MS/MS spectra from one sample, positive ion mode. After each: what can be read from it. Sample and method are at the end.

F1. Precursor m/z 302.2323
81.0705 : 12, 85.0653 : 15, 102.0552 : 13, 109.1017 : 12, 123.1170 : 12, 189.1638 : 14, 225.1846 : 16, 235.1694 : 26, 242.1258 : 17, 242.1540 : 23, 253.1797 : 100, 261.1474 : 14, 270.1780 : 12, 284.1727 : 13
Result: Ion C16H32NO4+, likely [M+NH4]+ of C16H28O4; structure open. tR 9.0 min.
Peak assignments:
253.1797: C15H25O3+ (loss of CH7NO)
235.1694: C15H23O2+ (loss of CH9NO2)
225.1846: C14H25O2+ (loss of C2H7NO2)
189.1638: C14H21+ (loss of C2H11NO4)
123.1170: C9H15+ (loss of C7H17NO4)
109.1017: C8H13+ (loss of C8H19NO4)
85.0653: C5H9O+
81.0705: C6H9+

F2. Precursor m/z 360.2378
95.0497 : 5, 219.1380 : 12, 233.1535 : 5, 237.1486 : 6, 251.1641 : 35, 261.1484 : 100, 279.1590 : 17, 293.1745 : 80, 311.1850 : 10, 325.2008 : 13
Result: Composition C18H34NO6+; not identified further. tR 9.1 min.
Peak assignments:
325.2008: C18H29O5+ (loss of H2O + NH3)
311.1850: C17H27O5+ (loss of CH7NO)
293.1745: C17H25O4+ (loss of CH9NO2)
279.1590: C16H23O4+ (loss of C2H11NO2)
261.1484: C16H21O3+ (loss of C2H13NO3)
251.1641: C15H23O3+ (loss of C3H11NO3)
233.1535: C15H21O2+ (loss of C3H13NO4)
95.0497: C6H7O+

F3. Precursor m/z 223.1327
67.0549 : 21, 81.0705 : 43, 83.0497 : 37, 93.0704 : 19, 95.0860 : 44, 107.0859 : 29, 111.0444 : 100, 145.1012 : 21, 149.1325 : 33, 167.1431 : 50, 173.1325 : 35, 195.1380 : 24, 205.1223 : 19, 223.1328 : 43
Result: Composition C13H19O3+; not identified further. May be an in-source fragment. tR 9.1 min.
Peak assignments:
223.1328: C13H19O3+ precursor
205.1223: C13H17O2+ (loss of H2O)
195.1380: C12H19O2+ (loss of CO)
167.1431: C11H19O+ (loss of C2O2)
149.1325: C11H17+ (loss of C2H2O3)
145.1012: C11H13+ (loss of C2H6O3)
111.0444: C6H7O2+ (loss of C7H12O)
107.0859: C8H11+ (loss of C5H8O3)
95.0860: C7H11+ (loss of C6H8O3)
93.0704: C7H9+ (loss of C6H10O3)
83.0497: C5H7O+ (loss of C8H12O2)
81.0705: C6H9+ (loss of C7H10O3)
67.0549: C5H7+ (loss of C8H12O3)

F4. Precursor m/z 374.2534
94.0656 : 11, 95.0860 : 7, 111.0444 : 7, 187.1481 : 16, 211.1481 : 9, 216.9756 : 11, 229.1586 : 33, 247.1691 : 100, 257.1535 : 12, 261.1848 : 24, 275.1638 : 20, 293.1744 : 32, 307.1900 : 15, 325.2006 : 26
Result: Ion C19H36NO6+, likely [M+NH4]+ of C19H32O6; structure open. tR 9.0 min.
Peak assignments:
325.2006: C18H29O5+ (loss of CH7NO)
293.1744: C17H25O4+ (loss of C2H11NO2)
275.1638: C17H23O3+ (loss of C2H13NO3)
261.1848: C17H25O2+ (loss of C2H11NO4)
257.1535: C17H21O2+ (loss of C2H15NO4)
247.1691: C16H23O2+ (loss of C3H13NO4)
229.1586: C16H21O+ (loss of C3H15NO5)
211.1481: C16H19+ (loss of C3H17NO6)
187.1481: C14H19+ (loss of C5H17NO6)
111.0444: C6H7O2+
95.0860: C7H11+

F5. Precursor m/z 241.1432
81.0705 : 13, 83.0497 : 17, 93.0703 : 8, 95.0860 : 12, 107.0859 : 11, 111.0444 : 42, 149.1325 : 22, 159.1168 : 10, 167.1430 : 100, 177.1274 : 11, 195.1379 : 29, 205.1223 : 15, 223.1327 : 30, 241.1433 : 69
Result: Composition C13H21O4+; not identified further. May be an in-source fragment. tR 9.1 min.
Peak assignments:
241.1433: C13H21O4+ precursor
223.1327: C13H19O3+ (loss of H2O)
205.1223: C13H17O2+ (loss of 2 H2O)
195.1379: C12H19O2+ (loss of CH2O2)
177.1274: C12H17O+ (loss of CH2O2 + H2O)
167.1430: C11H19O+ (loss of C2H2O3)
159.1168: C12H15+ (loss of CH6O4)
149.1325: C11H17+ (loss of C2H4O4)
111.0444: C6H7O2+ (loss of C7H14O2)
107.0859: C8H11+ (loss of C5H10O4)
95.0860: C7H11+ (loss of C6H10O4)
93.0703: C7H9+ (loss of C6H12O4)
83.0497: C5H7O+ (loss of C8H14O3)
81.0705: C6H9+ (loss of C7H12O4)

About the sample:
Source given for the study: environmental samples
Study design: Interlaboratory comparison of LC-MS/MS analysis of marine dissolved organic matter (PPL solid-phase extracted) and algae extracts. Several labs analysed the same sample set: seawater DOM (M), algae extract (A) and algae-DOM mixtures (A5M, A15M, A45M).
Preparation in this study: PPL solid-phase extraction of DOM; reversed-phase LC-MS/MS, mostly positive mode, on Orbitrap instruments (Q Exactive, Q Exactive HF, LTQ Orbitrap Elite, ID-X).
Run details: material: algae extract 15% in marine DOM; extract: PPL solid-phase extraction; method: laboratory 8
Data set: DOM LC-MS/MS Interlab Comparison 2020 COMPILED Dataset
